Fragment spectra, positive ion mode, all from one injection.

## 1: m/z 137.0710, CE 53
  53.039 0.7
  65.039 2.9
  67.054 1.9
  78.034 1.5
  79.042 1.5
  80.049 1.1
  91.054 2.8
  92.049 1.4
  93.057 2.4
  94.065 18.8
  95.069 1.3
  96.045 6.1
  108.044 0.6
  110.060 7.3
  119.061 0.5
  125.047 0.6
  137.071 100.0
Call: Neutral losses: CHN (hydrogen cyanide) to 110.060, CHNO (isocyanic acid) to 94.065. [M]+ of 1-Methylnicotinamide (C7H9N2O); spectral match. C[n+]1cccc(C(N)=O)c1. Belongs to Organoheterocyclic compounds / Pyridines and derivatives. Retention 1853 s.

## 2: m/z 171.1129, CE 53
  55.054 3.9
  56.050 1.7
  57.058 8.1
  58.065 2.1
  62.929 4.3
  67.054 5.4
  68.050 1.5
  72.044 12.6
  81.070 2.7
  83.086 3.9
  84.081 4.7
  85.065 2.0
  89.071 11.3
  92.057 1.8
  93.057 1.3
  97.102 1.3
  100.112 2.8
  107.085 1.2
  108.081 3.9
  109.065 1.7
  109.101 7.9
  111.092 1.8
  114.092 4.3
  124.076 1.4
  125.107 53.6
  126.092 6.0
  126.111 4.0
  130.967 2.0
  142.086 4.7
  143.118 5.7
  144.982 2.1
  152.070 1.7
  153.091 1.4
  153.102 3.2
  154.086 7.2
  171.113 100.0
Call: Main product ions: 154.086 C8H12NO2+, 143.118 C7H15N2O+, 126.092 C7H12NO+, 125.107 C7H13N2+, 89.071 C3H9N2O+, 72.044 C3H6NO+. Composition C8H15N2O2+; not identified further. Likely class: Carboxylic acids and derivatives. Retention 1854 s.

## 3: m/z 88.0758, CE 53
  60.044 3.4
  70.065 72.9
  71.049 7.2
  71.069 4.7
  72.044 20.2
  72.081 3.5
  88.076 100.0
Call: Likely formula C4H9NO ([M+H]+, ion C4H10NO+). Retention 1858 s.
Ranked candidates for C4H9NO [M+H]+: 2-(1-Aziridinyl)ethanol, OCCN1CC1, p=12%; butanal oxime, CCCC=NO, p=5%; none of these, p=83%

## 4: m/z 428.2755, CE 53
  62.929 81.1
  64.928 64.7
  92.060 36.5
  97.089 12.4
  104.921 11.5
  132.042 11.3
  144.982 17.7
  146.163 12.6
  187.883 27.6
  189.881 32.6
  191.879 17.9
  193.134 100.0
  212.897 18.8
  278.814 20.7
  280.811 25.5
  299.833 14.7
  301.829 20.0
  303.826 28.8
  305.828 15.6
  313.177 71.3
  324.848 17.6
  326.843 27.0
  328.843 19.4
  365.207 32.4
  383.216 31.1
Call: Unassigned. Retention 1860 s.

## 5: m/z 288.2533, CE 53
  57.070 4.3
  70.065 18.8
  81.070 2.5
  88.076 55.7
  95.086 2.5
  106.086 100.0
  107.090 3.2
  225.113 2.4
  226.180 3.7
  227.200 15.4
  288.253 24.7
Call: Level 2: Lauryl diethanolamide | C16H33NO3 | [M+H]+ | CCCCCCCCCCCC(=O)N(CCO)CCO Chain, branch and double-bond positions are not determined. (Lipids and lipid-like molecules > Fatty Acyls). Retention 1863 s.

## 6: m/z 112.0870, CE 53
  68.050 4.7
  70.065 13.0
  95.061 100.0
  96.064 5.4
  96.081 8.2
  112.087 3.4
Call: Fragments: 95.061 C5H7N2+, 70.065 C4H8N+, 68.050 C4H6N+. Composition C5H10N3+; not identified further. Retention 1874 s.

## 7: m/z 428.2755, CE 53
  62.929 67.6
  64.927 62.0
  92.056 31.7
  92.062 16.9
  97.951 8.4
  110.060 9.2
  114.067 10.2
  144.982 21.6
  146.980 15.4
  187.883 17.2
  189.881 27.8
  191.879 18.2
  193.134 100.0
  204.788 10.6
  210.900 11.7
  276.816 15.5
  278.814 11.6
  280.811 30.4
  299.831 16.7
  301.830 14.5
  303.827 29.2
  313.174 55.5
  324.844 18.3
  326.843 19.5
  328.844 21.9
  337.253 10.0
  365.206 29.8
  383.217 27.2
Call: No confident match or formula. Retention 1876 s.

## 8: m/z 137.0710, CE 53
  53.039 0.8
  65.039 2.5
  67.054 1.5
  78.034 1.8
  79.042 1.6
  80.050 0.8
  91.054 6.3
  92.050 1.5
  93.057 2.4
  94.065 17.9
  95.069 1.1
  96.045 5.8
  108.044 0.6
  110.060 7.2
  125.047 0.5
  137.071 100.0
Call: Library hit: 1-Methylnicotinamide; C7H9N2O; [M]+; C[n+]1cccc(C(N)=O)c1. (Pyridines and derivatives). Retention 1877 s.

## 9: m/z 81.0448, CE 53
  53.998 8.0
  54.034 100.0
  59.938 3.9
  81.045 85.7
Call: Composition C4H5N2+; not identified further. Retention 1878 s.
Ranked candidates for C4H4N2 [M+H]+: Pyrimidine, c1cncnc1, p=11%; Pyrazine, c1cnccn1, p=6%; none of these, p=83%

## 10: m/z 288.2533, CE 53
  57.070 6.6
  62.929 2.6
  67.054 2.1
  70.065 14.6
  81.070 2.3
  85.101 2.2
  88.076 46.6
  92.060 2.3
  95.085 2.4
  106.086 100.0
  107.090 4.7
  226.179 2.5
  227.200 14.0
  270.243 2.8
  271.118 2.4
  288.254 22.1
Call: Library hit: Lauryl diethanolamide; C16H33NO3; [M+H]+; CCCCCCCCCCCC(=O)N(CCO)CCO. Chain isomers are possible. Retention 1878 s.

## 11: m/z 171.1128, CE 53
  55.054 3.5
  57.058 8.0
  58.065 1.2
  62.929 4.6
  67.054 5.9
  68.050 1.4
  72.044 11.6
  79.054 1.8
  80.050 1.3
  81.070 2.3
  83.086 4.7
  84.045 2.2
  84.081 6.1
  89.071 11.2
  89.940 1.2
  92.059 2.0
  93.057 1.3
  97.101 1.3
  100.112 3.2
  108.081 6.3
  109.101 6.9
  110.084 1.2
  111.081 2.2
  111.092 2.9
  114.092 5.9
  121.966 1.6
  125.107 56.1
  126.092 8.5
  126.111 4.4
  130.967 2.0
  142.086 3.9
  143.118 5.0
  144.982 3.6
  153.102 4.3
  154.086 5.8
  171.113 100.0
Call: Composition C8H15N2O2+; not identified further. Likely class: Carboxylic acids and derivatives. Retention 1882 s.

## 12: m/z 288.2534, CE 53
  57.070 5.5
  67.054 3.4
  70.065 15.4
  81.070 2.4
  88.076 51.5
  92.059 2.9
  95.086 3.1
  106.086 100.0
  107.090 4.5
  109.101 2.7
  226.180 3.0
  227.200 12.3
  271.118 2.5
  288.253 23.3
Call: Fragment formulas: 106.086 C4H12NO2+, 88.076 C4H10NO+. [M+H]+ of Lauryl diethanolamide (C16H33NO3); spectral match. CCCCCCCCCCCC(=O)N(CCO)CCO Chain isomers are possible. Retention 1894 s.

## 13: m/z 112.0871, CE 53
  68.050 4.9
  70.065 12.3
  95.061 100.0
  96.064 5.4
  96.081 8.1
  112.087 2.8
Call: Composition C5H10N3+; not identified further. Retention 1897 s.

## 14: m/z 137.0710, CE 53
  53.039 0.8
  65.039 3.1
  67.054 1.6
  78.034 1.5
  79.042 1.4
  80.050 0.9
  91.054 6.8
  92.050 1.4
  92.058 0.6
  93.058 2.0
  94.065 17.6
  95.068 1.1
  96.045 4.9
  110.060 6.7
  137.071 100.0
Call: Level 2: 1-Methylnicotinamide | C7H9N2O | [M]+ | C[n+]1cccc(C(N)=O)c1. Class: Pyridines and derivatives. Retention 1900 s.

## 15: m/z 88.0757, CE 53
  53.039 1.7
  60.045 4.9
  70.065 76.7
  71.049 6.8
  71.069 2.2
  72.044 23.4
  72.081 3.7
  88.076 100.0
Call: Main product ions: 72.044 C3H6NO+, 71.049 C4H7O+, 70.065 C4H8N+. Likely formula C4H9NO ([M+H]+, ion C4H10NO+). Retention 1904 s.
Ranked candidates for C4H9NO [M+H]+: 2-(1-Aziridinyl)ethanol, OCCN1CC1, p=12%; butanal oxime, CCCC=NO, p=5%; none of these, p=83%

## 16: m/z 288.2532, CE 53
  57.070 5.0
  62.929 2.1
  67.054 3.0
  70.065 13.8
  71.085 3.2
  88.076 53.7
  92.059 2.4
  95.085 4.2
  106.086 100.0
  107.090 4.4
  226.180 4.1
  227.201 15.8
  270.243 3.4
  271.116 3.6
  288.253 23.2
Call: Neutral formula C16H33NO3 ([M+H]+); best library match Lauryl diethanolamide, SMILES CCCCCCCCCCCC(=O)N(CCO)CCO. The spectrum does not place double bonds or branches. (Lipids and lipid-like molecules / Fatty Acyls). Retention 1909 s.

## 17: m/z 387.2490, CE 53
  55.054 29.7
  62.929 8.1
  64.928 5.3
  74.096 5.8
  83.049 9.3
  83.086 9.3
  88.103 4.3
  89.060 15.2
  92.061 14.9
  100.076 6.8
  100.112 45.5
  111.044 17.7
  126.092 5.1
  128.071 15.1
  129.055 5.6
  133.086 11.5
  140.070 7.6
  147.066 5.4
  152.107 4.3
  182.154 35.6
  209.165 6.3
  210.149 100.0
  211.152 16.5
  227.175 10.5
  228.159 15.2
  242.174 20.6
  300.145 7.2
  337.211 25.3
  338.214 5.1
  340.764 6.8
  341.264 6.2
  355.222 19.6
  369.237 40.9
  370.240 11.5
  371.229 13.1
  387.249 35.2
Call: Assigned ions: 210.149 C12H20NO2+, 182.154 C11H20NO+, 100.112 C6H14N+, 55.054 C4H7+. Likely formula C19H34N2O6 ([M+H]+, ion C19H35N2O6+). Retention 1910 s.

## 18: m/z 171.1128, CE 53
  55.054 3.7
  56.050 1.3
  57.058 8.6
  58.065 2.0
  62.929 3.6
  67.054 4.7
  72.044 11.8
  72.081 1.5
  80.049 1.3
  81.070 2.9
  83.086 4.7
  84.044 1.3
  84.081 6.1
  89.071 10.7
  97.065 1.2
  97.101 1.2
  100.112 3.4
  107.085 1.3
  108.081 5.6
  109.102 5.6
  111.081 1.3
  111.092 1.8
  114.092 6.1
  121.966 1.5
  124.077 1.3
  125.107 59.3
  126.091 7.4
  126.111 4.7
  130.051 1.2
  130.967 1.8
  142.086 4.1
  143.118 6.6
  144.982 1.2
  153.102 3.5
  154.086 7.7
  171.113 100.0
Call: Fragment formulas: 125.107 C7H13N2+, 89.071 C3H9N2O+, 72.044 C3H6NO+. Composition C8H15N2O2+; not identified further. Likely class: Carboxylic acids and derivatives. Retention 1912 s.

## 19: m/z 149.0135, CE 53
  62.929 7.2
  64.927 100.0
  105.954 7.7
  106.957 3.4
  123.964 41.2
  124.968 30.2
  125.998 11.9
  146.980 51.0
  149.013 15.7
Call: No confident match or formula. Retention 1916 s.

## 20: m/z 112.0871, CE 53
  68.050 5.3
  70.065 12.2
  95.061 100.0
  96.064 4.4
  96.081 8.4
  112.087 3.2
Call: Peaks explained: 95.061 C5H7N2+, 70.065 C4H8N+, 68.050 C4H6N+. Composition C5H10N3+; not identified further. Retention 1920 s.

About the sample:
Mass spectrometer: Thermo Q Exactive Orbitrap
Method: MS/MS positive mode
Run type: pooled QC
This injection: chromatography: HILIC; SeQuant ZIC-pHILIC (150 x 4.2 mm, 5 um); material: Cultured cells
Project: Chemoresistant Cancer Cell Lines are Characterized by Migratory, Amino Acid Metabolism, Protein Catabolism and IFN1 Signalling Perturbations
